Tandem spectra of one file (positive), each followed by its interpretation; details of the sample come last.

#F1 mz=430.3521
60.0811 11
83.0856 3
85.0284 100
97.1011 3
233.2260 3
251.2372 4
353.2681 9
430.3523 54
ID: CAR 17:0;O, C24H47NO5, [M+H]+; acylcarnitine by its class-specific fragments. Only the carbons, unsaturation and extra oxygens of the chain are known. tR 5.4 min.
Peak assignments: m/z 60.0811 C3H10N+; m/z 85.0284 C4H5O2+; m/z 251.2372 C17H31O+ loss of C7H17NO4; m/z 353.2681 C21H37O4+ loss of C3H11NO; m/z 430.3523 C24H48NO5+ (precursor)

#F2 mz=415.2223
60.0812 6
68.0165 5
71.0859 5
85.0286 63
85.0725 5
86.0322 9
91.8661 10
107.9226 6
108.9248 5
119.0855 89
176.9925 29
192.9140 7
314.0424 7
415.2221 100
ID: The ion is C19H37NaO6P+. Another ion of the same compound would help confirm this. Confidence 0.97. tR 7.1 min.
Peak assignments: m/z 71.0859 C5H11+; m/z 85.0286 C4H5O2+; m/z 119.0855 C9H11+; m/z 176.9925 C3H7NaO5P+; m/z 415.2221 C19H37NaO6P+ (precursor)

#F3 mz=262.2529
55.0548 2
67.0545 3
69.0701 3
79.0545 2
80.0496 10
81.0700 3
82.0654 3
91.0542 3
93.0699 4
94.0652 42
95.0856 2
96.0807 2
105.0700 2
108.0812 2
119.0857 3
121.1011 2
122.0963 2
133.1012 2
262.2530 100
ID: The ion is C18H32N+. Confidence 1.00. tR 5.0 min.
Peak assignments: m/z 55.0548 C4H7+; m/z 67.0545 C5H7+ loss of C13H25N; m/z 69.0701 C5H9+ loss of C13H23N; m/z 79.0545 C6H7+ loss of C12H25N; m/z 80.0496 C5H6N+ loss of C13H26; m/z 81.0700 C6H9+ loss of C12H23N; m/z 82.0654 C5H8N+ loss of C13H24; m/z 91.0542 C7H7+ loss of C11H25N; m/z 93.0699 C7H9+ loss of C11H23N; m/z 94.0652 C6H8N+ loss of C12H24; m/z 95.0856 C7H11+ loss of C11H21N; m/z 105.0700 C8H9+ loss of C10H23N; m/z 119.0857 C9H11+ loss of C9H21N; m/z 122.0963 C8H12N+ loss of C10H20; m/z 133.1012 C10H13+ loss of C8H19N; m/z 262.2530 C18H32N+ (precursor)

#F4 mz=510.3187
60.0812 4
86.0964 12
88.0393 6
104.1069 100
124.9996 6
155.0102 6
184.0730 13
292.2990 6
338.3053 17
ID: The ion is C24H49NO8P+. Class: Glycerophospholipids. Confidence 1.00. tR 6.9 min.
Peak assignments: m/z 60.0812 C3H10N+; m/z 86.0964 C5H12N+; m/z 88.0393 C3H6NO2+; m/z 104.1069 C5H14NO+; m/z 124.9996 C2H6O4P+; m/z 155.0102 C3H8O5P+; m/z 184.0730 C5H15NO4P+; m/z 292.2990 C20H38N+; m/z 338.3053 C21H40NO2+ loss of C3H9O6P

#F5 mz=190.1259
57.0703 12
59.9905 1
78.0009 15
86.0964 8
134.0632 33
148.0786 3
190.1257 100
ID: C9H20NOS+; most likely C9H19NOS as [M+H]+. No structure assigned. Confidence 0.87. tR 4.0 min.
Peak assignments: m/z 57.0703 C4H9+ loss of C5H11NOS; m/z 59.9905 CH2NS+ loss of C8H18O; m/z 78.0009 CH4NOS+ loss of C8H16; m/z 86.0964 C5H12N+ loss of C4H8OS; m/z 134.0632 C5H12NOS+ loss of C4H8; m/z 148.0786 C6H14NOS+ loss of C3H6; m/z 190.1257 C9H20NOS+ (precursor)

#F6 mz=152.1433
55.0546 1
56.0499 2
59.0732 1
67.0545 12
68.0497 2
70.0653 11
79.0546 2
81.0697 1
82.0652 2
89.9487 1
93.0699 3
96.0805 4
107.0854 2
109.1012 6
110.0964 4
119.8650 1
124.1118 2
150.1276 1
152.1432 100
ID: The ion is C10H18N+. Confidence 0.99. tR 3.4 min.
Peak assignments: m/z 55.0546 C4H7+ loss of C6H11N; m/z 56.0499 C3H6N+ loss of C7H12; m/z 67.0545 C5H7+ loss of C5H11N; m/z 68.0497 C4H6N+ loss of C6H12; m/z 70.0653 C4H8N+ loss of C6H10; m/z 79.0546 C6H7+ loss of C4H11N; m/z 81.0697 C6H9+ loss of C4H9N; m/z 82.0652 C5H8N+ loss of C5H10; m/z 93.0699 C7H9+ loss of C3H9N; m/z 96.0805 C6H10N+ loss of C4H8; m/z 107.0854 C8H11+ loss of C2H7N; m/z 109.1012 C8H13+ loss of C2H5N; m/z 110.0964 C7H12N+ loss of C3H6; m/z 124.1118 C8H14N+ loss of C2H4; m/z 152.1432 C10H18N+ (precursor)

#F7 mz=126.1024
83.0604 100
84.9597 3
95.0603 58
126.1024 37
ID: C6H12N3+; most likely C6H11N3 as [M+H]+. No structure assigned. Confidence 0.96. tR 0.3 min.
Peak assignments: m/z 83.0604 C4H7N2+ loss of C2H5N; m/z 95.0603 C5H7N2+ loss of CH5N; m/z 126.1024 C6H12N3+ (precursor)
Candidates for C6H11N3 [M+H]+, with the chance of each: N-alpha-methylhistamine, CNCCc1cnc[nH]1 (35%); 1-Methylhistamine, Cn1cnc(CCN)c1 (29%); other (36%)

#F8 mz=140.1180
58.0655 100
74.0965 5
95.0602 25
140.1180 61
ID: The ion is C7H14N3+. Confidence 1.00. tR 0.3 min.
Peak assignments: m/z 58.0655 C3H8N+ loss of C4H6N2; m/z 74.0965 C4H12N+ loss of C3H2N2; m/z 95.0602 C5H7N2+ loss of C2H7N; m/z 140.1180 C7H14N3+ (precursor)

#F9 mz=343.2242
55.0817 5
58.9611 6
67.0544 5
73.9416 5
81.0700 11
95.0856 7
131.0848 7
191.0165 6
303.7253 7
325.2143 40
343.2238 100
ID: C20H32NaO3+; most likely C20H32O3 as [M+Na]+. No structure assigned. Confidence 0.94. tR 6.6 min.
Peak assignments: m/z 67.0544 C5H7+; m/z 81.0700 C6H9+; m/z 95.0856 C7H11+; m/z 131.0848 C10H11+; m/z 325.2143 C20H30NaO2+ loss of H2O; m/z 343.2238 C20H32NaO3+ (precursor)

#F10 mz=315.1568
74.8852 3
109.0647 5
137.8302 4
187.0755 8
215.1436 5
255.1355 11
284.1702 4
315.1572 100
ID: The ion is C17H24NaO4+. Confidence 0.90. tR 4.7 min.
Peak assignments: m/z 109.0647 C7H9O+; m/z 187.0755 C12H11O2+ loss of C5H13NaO2; m/z 215.1436 C15H19O+ loss of C2H5NaO3; m/z 255.1355 C15H20NaO2+ loss of C2H4O2; m/z 315.1572 C17H24NaO4+ (precursor)
Candidates for C17H24O4 [M+Na]+, with the chance of each: isotrichodermin, CC(=O)OC1CC2(C)C3(C)CCC(C)=CC3OC1C21CO1 (18%); CC(=O)OC1CC2C(C)CCC3C(C)C(=O)OC23C=C1C (4%); other (78%)

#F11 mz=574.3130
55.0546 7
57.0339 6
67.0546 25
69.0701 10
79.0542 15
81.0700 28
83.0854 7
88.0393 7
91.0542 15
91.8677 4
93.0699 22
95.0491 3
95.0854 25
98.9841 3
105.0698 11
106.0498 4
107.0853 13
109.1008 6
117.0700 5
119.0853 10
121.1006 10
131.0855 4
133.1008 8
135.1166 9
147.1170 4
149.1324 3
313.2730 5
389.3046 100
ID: The ion is C28H49NO9P+. Class: Glycerophospholipids. Confidence 0.99. tR 6.3 min.
Peak assignments: m/z 55.0546 C4H7+; m/z 57.0339 C3H5O+; m/z 67.0546 C5H7+; m/z 69.0701 C5H9+; m/z 79.0542 C6H7+; m/z 81.0700 C6H9+; m/z 83.0854 C6H11+; m/z 88.0393 C3H6NO2+; m/z 91.0542 C7H7+; m/z 93.0699 C7H9+; m/z 95.0854 C7H11+; m/z 105.0698 C8H9+; m/z 107.0853 C8H11+; m/z 109.1008 C8H13+; m/z 117.0700 C9H9+; m/z 119.0853 C9H11+; m/z 121.1006 C9H13+; m/z 131.0855 C10H11+; m/z 133.1008 C10H13+; m/z 135.1166 C10H15+; m/z 313.2730 C19H37O3+; m/z 389.3046 C25H41O3+ loss of C3H8NO6P

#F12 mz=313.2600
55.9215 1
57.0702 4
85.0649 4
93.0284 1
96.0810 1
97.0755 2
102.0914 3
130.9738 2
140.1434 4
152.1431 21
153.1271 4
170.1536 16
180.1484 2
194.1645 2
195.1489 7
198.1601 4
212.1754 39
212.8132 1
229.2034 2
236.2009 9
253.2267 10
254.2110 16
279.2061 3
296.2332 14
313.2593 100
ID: C16H33N4O2+; most likely C16H32N4O2 as [M+H]+. No structure assigned. Confidence 0.95. tR 3.8 min.
Peak assignments: m/z 57.0702 C4H9+; m/z 85.0649 C5H9O+; m/z 97.0755 C5H9N2+; m/z 102.0914 C5H12NO+; m/z 140.1434 C9H18N+ loss of C7H15N3O2; m/z 152.1431 C10H18N+ loss of C6H15N3O2; m/z 153.1271 C10H17O+ loss of C6H16N4O; m/z 170.1536 C10H20NO+ loss of C6H13N3O; m/z 194.1645 C11H20N3+ loss of C5H13NO2; m/z 195.1489 C11H19N2O+ loss of C5H14N2O; m/z 198.1601 C10H20N3O+ loss of C6H13NO; m/z 212.1754 C11H22N3O+ loss of C5H11NO; m/z 236.2009 C15H26NO+ loss of CH7N3O; m/z 253.2267 C15H29N2O+ loss of CH4N2O; m/z 254.2110 C15H28NO2+ loss of CH5N3; m/z 296.2332 C16H30N3O2+ loss of NH3; m/z 313.2593 C16H33N4O2+ (precursor)

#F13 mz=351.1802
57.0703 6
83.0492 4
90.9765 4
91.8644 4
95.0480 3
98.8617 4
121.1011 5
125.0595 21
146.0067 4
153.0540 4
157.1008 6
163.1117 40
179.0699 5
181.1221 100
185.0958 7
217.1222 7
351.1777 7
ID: Best ion formula, uncertain: C19H27O6+. Confidence 0.82. tR 4.1 min.
Peak assignments: m/z 57.0703 C4H9+; m/z 121.1011 C9H13+; m/z 125.0595 C7H9O2+; m/z 157.1008 C12H13+ loss of C7H14O6; m/z 163.1117 C11H15O+ loss of C8H12O5; m/z 179.0699 C10H11O3+ loss of C9H16O3; m/z 181.1221 C11H17O2+ loss of C8H10O4; m/z 185.0958 C13H13O+ loss of C6H14O5; m/z 217.1222 C14H17O2+ loss of C5H10O4; m/z 351.1777 C19H27O6+ (precursor)
Candidates for C19H26O6 [M+H]+, with the chance of each: CC(=CC=C(O)C(=O)O)C(=O)CCC1C(=O)CCC2(C)C(O)CCC12 (24%); other (76%)

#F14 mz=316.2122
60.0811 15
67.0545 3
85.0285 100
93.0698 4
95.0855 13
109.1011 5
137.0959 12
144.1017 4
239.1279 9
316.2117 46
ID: CAR 9:1;O, C16H29NO5, [M+H]+; acylcarnitine by its class-specific fragments. The places of the oxygens and of any double bond are not determined. tR 2.5 min.
Peak assignments: m/z 60.0811 C3H10N+; m/z 85.0285 C4H5O2+; m/z 95.0855 C7H11+; m/z 109.1011 C8H13+; m/z 137.0959 C9H13O+ loss of C7H17NO4; m/z 239.1279 C13H19O4+ loss of C3H11NO; m/z 316.2117 C16H30NO5+ (precursor)

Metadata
Source given for the study: environmental samples
Acquired on: Q Exactive
Sample: method: C18 reversed-phase, positive mode, Q Exactive DDA
Project: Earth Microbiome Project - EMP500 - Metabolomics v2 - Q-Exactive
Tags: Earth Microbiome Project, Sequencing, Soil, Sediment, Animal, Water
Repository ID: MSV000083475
